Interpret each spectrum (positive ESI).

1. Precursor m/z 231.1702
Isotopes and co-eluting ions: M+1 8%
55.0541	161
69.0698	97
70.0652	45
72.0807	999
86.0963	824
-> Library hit: ValylIsoleucine; C11H22N2O3; [M+H]+; CCC(C)C(NC(=O)C(N)C(C)C)C(=O)O. A positional isomer or stereoisomer could give the same spectrum. Retention 10.8 min. Collision energy 50.
Assigned peaks: 55.0541: C4H7+ (loss of C7H16N2O3); 70.0652: C4H8N+ (loss of C7H15NO3); 72.0807: C4H10N+ (loss of C7H13NO3); 86.0963: C5H12N+ (loss of C6H11NO3)

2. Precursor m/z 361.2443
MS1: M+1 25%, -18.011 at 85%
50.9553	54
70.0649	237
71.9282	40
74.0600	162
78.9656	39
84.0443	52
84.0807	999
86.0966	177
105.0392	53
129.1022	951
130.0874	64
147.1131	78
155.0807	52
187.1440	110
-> Ion C16H33N4O5+, likely [M+H]+ of C16H32N4O5; structure open. (p = 0.98). Retention 10.9 min. Collision energy 50.
Possible structures for C16H32N4O5 [M+H]+ (probability): Thr-Lys-Leu, CC(C)CC(NC(=O)C(CCCCN)NC(=O)C(N)C(C)O)C(=O)O: 27%; Thr-Lys-Ile, CCC(C)C(NC(=O)C(CCCCN)NC(=O)C(N)C(C)O)C(=O)O: 5%; something else: 68%
Assigned peaks: 70.0649: C4H8N+; 74.0600: C3H8NO+; 84.0443: C4H6NO+; 84.0807: C5H10N+; 86.0966: C5H12N+; 129.1022: C6H13N2O+; 147.1131: C6H15N2O2+; 155.0807: C7H11N2O2+; 187.1440: C9H19N2O2+ (loss of C7H14N2O3)

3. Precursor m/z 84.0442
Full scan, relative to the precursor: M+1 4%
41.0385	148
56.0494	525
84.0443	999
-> The ion is C4H6NO+. (p = 1.00). Retention 10.8 min. Collision energy 50.
Assigned peaks: 41.0385: C3H5+ (loss of HNCO); 56.0494: C3H6N+ (loss of CO); 84.0443: precursor

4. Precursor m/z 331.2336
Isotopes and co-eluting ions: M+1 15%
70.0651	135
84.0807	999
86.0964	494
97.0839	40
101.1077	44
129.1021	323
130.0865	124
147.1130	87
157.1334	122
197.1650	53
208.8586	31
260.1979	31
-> Ion C15H31N4O4+, likely [M+H]+ of C15H30N4O4; structure open. Likely class: Polypeptides. (p = 0.99). Retention 10.9 min. Collision energy 50.
Assigned peaks: 70.0651: C4H8N+; 84.0807: C5H10N+; 86.0964: C5H12N+; 101.1077: C5H13N2+; 129.1021: C6H13N2O+; 130.0865: C6H12NO2+; 147.1130: C6H15N2O2+ (loss of C9H16N2O2); 157.1334: C8H17N2O+ (loss of C7H14N2O3); 197.1650: C11H21N2O+ (loss of C4H10N2O3)

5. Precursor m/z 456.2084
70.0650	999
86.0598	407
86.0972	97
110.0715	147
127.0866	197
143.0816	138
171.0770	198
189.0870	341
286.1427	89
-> Ion C19H30N5O8+, likely [M+H]+ of C19H29N5O8; structure open. (p = 0.98). Retention 10.9 min. Collision energy 50.
Assigned peaks: 70.0650: C4H8N+; 86.0598: C4H8NO+; 86.0972: C5H12N+; 110.0715: C5H8N3+; 127.0866: C6H11N2O+; 143.0816: C6H11N2O2+; 171.0770: C7H11N2O3+; 189.0870: C7H13N2O4+; 286.1427: C17H20NO3+ (loss of C2H10N4O5)

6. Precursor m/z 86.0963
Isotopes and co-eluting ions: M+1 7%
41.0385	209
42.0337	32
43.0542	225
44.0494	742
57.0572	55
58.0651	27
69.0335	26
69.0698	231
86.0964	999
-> The ion is C5H12N+. (p = 1.00). Retention 10.8 min. Collision energy 50.
Assigned peaks: 41.0385: C3H5+ (loss of C2H7N); 42.0337: C2H4N+ (loss of C3H8); 43.0542: C3H7+ (loss of C2H5N); 44.0494: C2H6N+ (loss of C3H6); 69.0698: C5H9+ (loss of NH3); 86.0964: precursor

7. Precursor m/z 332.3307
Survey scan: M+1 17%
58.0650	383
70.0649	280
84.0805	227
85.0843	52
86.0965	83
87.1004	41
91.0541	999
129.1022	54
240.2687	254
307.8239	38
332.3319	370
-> The ion is C23H42N+. Likely class: Benzene and substituted derivatives. (p = 1.00). Retention 10.9 min. Collision energy 50.
Assigned peaks: 58.0650: C3H8N+; 70.0649: C4H8N+; 84.0805: C5H10N+; 86.0965: C5H12N+; 91.0541: C7H7+; 240.2687: C16H34N+ (loss of C7H8); 332.3319: precursor

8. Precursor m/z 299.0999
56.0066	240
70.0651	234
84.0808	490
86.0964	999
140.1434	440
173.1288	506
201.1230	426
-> Ion C9H20N2O7P+, likely [M+H]+ of C9H19N2O7P; structure open. (p = 0.94). Retention 10.9 min. Collision energy 50.
Possible structures for C9H19N2O7P [M+H]+ (probability): CCC(C)C(NC(=O)C(N)COP(=O)(O)O)C(=O)O (in silico): 8%; CC(C)CC(NC(=O)C(N)COP(=O)(O)O)C(=O)O (in silico): 4%; something else: 88%
Assigned peaks: 70.0651: C4H8N+; 84.0808: C5H10N+; 86.0964: C5H12N+; 140.1434: C9H18N+ (loss of H2NO7P); 173.1288: C8H17N2O2+ (loss of CH3O5P); 201.1230: C9H17N2O3+ (loss of H3PO4)

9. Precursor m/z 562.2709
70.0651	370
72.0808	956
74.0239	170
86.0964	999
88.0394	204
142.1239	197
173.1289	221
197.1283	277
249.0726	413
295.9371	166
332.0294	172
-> Ion C23H40N5O11+, likely [M+H]+ of C23H39N5O11; structure open. (p = 0.95). Retention 10.9 min. Collision energy 50.
Assigned peaks: 70.0651: C4H8N+; 72.0808: C4H10N+; 74.0239: C2H4NO2+; 86.0964: C5H12N+; 88.0394: C3H6NO2+; 173.1289: C8H17N2O2+; 197.1283: C10H17N2O2+; 249.0726: C8H13N2O7+

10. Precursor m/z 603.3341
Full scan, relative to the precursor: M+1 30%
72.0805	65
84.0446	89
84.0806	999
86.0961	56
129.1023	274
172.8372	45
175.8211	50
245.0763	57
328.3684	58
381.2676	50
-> Ion C26H47N6O10+, likely [M+H]+ of C26H46N6O10; structure open. (p = 0.96). Retention 10.9 min. Collision energy 50.
Assigned peaks: 72.0805: C4H10N+; 84.0446: C4H6NO+; 84.0806: C5H10N+; 86.0961: C5H12N+; 129.1023: C6H13N2O+; 245.0763: C9H13N2O6+

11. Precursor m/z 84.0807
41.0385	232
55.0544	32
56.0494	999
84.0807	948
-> The ion is C5H10N+. (p = 1.00). Retention 10.8 min. Collision energy 50.
Possible structures (probability): Prolinol, OCC1CCCN1 as [M+H-H2O]+: 13%; piperidin-3-ol, OC1CCCNC1 as [M+H-H2O]+: 10%; Tetrahydropyridine, C1=CNCCC1 as [M+H]+: 5%; something else: 72%
Assigned peaks: 41.0385: C3H5+ (loss of C2H5N); 56.0494: C3H6N+ (loss of C2H4); 84.0807: precursor

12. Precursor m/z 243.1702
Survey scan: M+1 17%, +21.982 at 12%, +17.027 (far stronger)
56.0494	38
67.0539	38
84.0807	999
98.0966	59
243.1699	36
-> The ion is C12H23N2O3+. (p = 0.99). Retention 10.9 min. Collision energy 50.
Assigned peaks: 84.0807: C5H10N+ (loss of C7H13NO3); 98.0966: C6H12N+ (loss of C6H11NO3); 243.1699: precursor

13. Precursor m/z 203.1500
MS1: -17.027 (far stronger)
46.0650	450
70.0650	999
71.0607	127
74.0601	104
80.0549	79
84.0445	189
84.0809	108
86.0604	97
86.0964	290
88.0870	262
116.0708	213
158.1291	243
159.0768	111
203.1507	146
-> Ion C8H19N4O2+, likely [M+H]+ of C8H18N4O2; structure open. (p = 0.96). Retention 10.9 min. Collision energy 50.
Assigned peaks: 46.0650: C2H8N+ (loss of C6H11N3O2); 70.0650: C4H8N+ (loss of C4H11N3O2); 71.0607: C3H7N2+ (loss of C5H12N2O2); 74.0601: C3H8NO+ (loss of C5H11N3O); 84.0445: C4H6NO+ (loss of C4H13N3O); 84.0809: C5H10N+ (loss of C3H9N3O2); 86.0604: C4H8NO+ (loss of C4H11N3O); 86.0964: C5H12N+ (loss of C3H7N3O2); 88.0870: C3H10N3+ (loss of C5H9NO2); 116.0708: C5H10NO2+ (loss of C3H9N3); 158.1291: C7H16N3O+ (loss of CH3NO); 203.1507: precursor

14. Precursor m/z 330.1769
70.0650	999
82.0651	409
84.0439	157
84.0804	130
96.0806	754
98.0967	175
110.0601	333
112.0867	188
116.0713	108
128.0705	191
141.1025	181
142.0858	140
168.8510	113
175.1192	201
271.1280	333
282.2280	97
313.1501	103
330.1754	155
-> Ion C13H24N5O5+, likely [M+H]+ of C13H23N5O5; structure open. Likely class: Carboxylic acids and derivatives. (p = 0.85). Retention 10.9 min. Collision energy 50.
Assigned peaks: 70.0650: C4H8N+; 82.0651: C5H8N+; 84.0439: C4H6NO+; 84.0804: C5H10N+; 96.0806: C6H10N+; 98.0967: C6H12N+; 110.0601: C6H8NO+; 112.0867: C5H10N3+; 116.0713: C5H10NO2+; 128.0705: C6H10NO2+; 141.1025: C7H13N2O+ (loss of C6H11N3O4); 142.0858: C7H12NO2+ (loss of C6H12N4O3); 175.1192: C6H15N4O2+ (loss of C7H9NO3); 271.1280: C12H19N2O5+ (loss of CH5N3); 313.1501: C13H21N4O5+ (loss of NH3); 330.1754: precursor

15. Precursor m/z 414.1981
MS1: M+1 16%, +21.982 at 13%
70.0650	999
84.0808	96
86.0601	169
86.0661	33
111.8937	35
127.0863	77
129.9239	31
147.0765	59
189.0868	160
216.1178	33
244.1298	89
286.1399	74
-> Ion C17H28N5O7+, likely [M+H]+ of C17H27N5O7; structure open. (p = 0.93). Retention 10.9 min. Collision energy 50.
Assigned peaks: 70.0650: C4H8N+; 84.0808: C5H10N+; 86.0601: C4H8NO+; 127.0863: C6H11N2O+; 147.0765: C5H11N2O3+; 189.0868: C7H13N2O4+; 244.1298: C10H18N3O4+ (loss of C7H10N2O3); 286.1399: C12H20N3O5+ (loss of C5H8N2O2)

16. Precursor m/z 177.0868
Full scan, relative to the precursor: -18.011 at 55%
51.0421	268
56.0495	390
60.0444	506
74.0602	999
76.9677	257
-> Ion C6H13N2O4+, likely [M+H]+ of C6H12N2O4; structure open. (p = 0.95). Retention 10.9 min. Collision energy 50.
Possible structures for C6H12N2O4 [M+H]+ (probability): Ethylenediaminediacetic acid, O=C(O)CNCCNCC(=O)O: 30%; Glycyl-dl-threonine, CC(O)C(NC(=O)CN)C(=O)O: 11%; H-Thr-Gly-OH, CC(O)C(N)C(=O)NCC(=O)O: 4%; CN(CO)CC(=O)NCC(=O)O (in silico): 3%; CNC(CO)C(=O)NCC(=O)O (in silico): 3%; something else: 49%
Assigned peaks: 56.0495: C3H6N+ (loss of C3H7NO4); 60.0444: C2H6NO+ (loss of C4H7NO3); 74.0602: C3H8NO+ (loss of C3H5NO3)

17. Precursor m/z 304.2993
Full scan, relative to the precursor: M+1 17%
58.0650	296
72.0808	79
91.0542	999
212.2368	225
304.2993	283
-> Benzododecinium, CCCCCCCCCCCC[N+](C)(C)Cc1ccccc1 or a close isomer (C21H38N, [M]+). Likely class: Benzene and substituted derivatives. (p = 0.97). Retention 10.8 min. Collision energy 50.
Possible structures for C21H38N [M]+ (probability): Benzododecinium, CCCCCCCCCCCC[N+](C)(C)Cc1ccccc1: 97%; something else: 3%
Assigned peaks: 58.0650: C3H8N+; 72.0808: C4H10N+; 91.0542: C7H7+; 212.2368: C14H30N+ (loss of C7H8); 304.2993: precursor

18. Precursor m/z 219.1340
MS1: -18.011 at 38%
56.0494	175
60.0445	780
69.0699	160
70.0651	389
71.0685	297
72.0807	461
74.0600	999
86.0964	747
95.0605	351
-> Ion C9H19N2O4+, likely [M+H]+ of C9H18N2O4; structure open. Likely class: Carboxylic acids and derivatives. (p = 0.99). Retention 10.9 min. Collision energy 50.
Assigned peaks: 56.0494: C3H6N+ (loss of C6H13NO4); 60.0445: C2H6NO+ (loss of C7H13NO3); 69.0699: C5H9+ (loss of C4H10N2O4); 70.0651: C4H8N+ (loss of C5H11NO4); 72.0807: C4H10N+ (loss of C5H9NO4); 74.0600: C3H8NO+ (loss of C6H11NO3); 86.0964: C5H12N+ (loss of C4H7NO4); 95.0605: C5H7N2+ (loss of C4H12O4)

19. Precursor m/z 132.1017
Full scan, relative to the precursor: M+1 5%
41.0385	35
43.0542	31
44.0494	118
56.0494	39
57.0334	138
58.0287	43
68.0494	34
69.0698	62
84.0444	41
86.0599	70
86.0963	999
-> Formula C6H13NO2, ion [M+H]+. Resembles Leucine (CC(C)CC(N)C(=O)O) but not peak for peak; possibly an isomer. Could also be Norleucine (CCCCC(N)C(=O)O). Retention 10.8 min. Collision energy 50.
Assigned peaks: 41.0385: C3H5+ (loss of C3H9NO2); 43.0542: C3H7+ (loss of C3H7NO2); 44.0494: C2H6N+ (loss of C4H8O2); 69.0698: C5H9+ (loss of CH5NO2); 86.0963: C5H12N+ (loss of CH2O2)

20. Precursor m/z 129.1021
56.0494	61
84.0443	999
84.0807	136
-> The ion is C6H13N2O+. Possibly formed in the source. (p = 1.00). Retention 10.9 min. Collision energy 50.
Assigned peaks: 56.0494: C3H6N+ (loss of C3H7NO); 84.0443: C4H6NO+ (loss of C2H7N); 84.0807: C5H10N+ (loss of CH3NO)

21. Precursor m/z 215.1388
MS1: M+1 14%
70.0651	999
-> The ion is C10H19N2O3+. Possibly formed in the source. (p = 1.00). Retention 10.9 min. Collision energy 50.
Assigned peaks: 70.0651: C4H8N+ (loss of C6H11NO3)

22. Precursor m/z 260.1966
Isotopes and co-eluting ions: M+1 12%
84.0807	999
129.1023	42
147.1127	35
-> H-Lys-Leu-OH, C12H25N3O3, [M+H]+, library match (level 2). SMILES CC(C)CC(NC(=O)C(N)CCCCN)C(=O)O A positional isomer or stereoisomer could give the same spectrum. Retention 10.8 min. Collision energy 50.
Assigned peaks: 84.0807: C5H10N+ (loss of C7H16N2O3); 129.1023: C6H13N2O+ (loss of C6H13NO2); 147.1127: C6H15N2O2+ (loss of C6H11NO)

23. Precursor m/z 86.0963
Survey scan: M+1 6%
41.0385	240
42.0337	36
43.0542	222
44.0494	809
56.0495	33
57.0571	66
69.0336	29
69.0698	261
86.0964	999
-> The ion is C5H12N+. Possibly formed in the source. (p = 1.00). Retention 10.9 min. Collision energy 50.
Assigned peaks: 41.0385: C3H5+ (loss of C2H7N); 42.0337: C2H4N+ (loss of C3H8); 43.0542: C3H7+ (loss of C2H5N); 44.0494: C2H6N+ (loss of C3H6); 56.0495: C3H6N+ (loss of C2H6); 69.0698: C5H9+ (loss of NH3); 86.0964: precursor

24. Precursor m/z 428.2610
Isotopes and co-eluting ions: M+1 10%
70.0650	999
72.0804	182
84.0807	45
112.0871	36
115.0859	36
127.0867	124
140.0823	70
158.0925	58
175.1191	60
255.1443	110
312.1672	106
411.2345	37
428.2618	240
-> Ion C18H34N7O5+, likely [M+H]+ of C18H33N7O5; structure open. (p = 0.99). Retention 10.9 min. Collision energy 50.
Possible structures for C18H33N7O5 [M+H]+ (probability): CC(C)C(N)C(=O)NCC(=O)N1CCCC1C(=O)NC(CCCNC(=N)N)C(=O)O (in silico): 11%; something else: 89%
Assigned peaks: 70.0650: C4H8N+; 72.0804: C4H10N+; 84.0807: C5H10N+; 127.0867: C6H11N2O+; 140.0823: C6H10N3O+; 158.0925: C6H12N3O2+; 175.1191: C6H15N4O2+; 255.1443: C11H19N4O3+ (loss of C7H15N3O2); 312.1672: C13H22N5O4+ (loss of C5H12N2O); 428.2618: precursor

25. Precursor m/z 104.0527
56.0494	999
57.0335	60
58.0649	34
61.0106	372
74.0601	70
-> The ion is C4H10NS+. Possibly formed in the source. (p = 1.00). Retention 10.9 min. Collision energy 50.
Assigned peaks: 56.0494: C3H6N+ (loss of CH4S); 61.0106: C2H5S+ (loss of C2H5N)

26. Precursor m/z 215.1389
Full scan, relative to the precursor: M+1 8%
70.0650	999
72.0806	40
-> The ion is C10H19N2O3+. Likely class: Carboxylic acids and derivatives. Possibly formed in the source. (p = 1.00). Retention 10.8 min. Collision energy 50.
Assigned peaks: 70.0650: C4H8N+ (loss of C6H11NO3)

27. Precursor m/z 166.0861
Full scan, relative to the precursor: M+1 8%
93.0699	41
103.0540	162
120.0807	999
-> C9H11NO2, seen as [M+H]+. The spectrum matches Phenylalanine, c1ccccc1CC(N)C(=O)O (MSI level 2). Retention 10.8 min. Collision energy 50.
Assigned peaks: 93.0699: C7H9+ (loss of C2H3NO2); 103.0540: C8H7+ (loss of CH5NO2); 120.0807: C8H10N+ (loss of CH2O2)

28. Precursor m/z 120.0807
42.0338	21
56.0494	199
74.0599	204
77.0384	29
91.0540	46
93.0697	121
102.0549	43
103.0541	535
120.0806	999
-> The ion is C8H10N+. Possibly formed in the source. (p = 1.00). Retention 10.9 min. Collision energy 50.
Assigned peaks: 56.0494: C3H6N+ (loss of C5H4); 77.0384: C6H5+ (loss of C2H5N); 91.0540: C7H7+ (loss of CH3N); 93.0697: C7H9+ (loss of HCN); 103.0541: C8H7+ (loss of NH3); 120.0806: precursor

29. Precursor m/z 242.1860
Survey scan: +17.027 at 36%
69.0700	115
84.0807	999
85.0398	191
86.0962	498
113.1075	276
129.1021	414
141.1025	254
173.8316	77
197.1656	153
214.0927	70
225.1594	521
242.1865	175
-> Ion C12H24N3O2+, likely [M+H]+ of C12H23N3O2; structure open. (p = 0.76). Retention 10.8 min. Collision energy 50.
Possible structures for C12H23N3O2 [M+H]+ (probability): 3-(4-aminobutyl)-6-(2-methylpropyl)piperazine-2,5-dione, CC(C)CC1NC(=O)C(CCCCN)NC1=O: 24%; 3-(4-aminobutyl)-6-[(2S)-butan-2-yl]piperazine-2,5-dione, CCC(C)C1NC(=O)C(CCCCN)NC1=O (in silico): 4%; something else: 72%
Assigned peaks: 69.0700: C5H9+ (loss of C7H15N3O2); 84.0807: C5H10N+ (loss of C7H14N2O2); 85.0398: C3H5N2O+ (loss of C9H19NO); 86.0962: C5H12N+ (loss of C7H12N2O2); 113.1075: C6H13N2+ (loss of C6H11NO2); 129.1021: C6H13N2O+ (loss of C6H11NO); 141.1025: C7H13N2O+ (loss of C5H11NO); 197.1656: C11H21N2O+ (loss of CH3NO); 225.1594: C12H21N2O2+ (loss of NH3); 242.1865: precursor

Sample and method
Sample origin: Escherichia coli
Mass spectrometer: Thermo Orbitrap Exploris 240
Run details: material: culture supernatant; dose: 4x MIC; strain: clinical isolate; time: 4 h
Dataset: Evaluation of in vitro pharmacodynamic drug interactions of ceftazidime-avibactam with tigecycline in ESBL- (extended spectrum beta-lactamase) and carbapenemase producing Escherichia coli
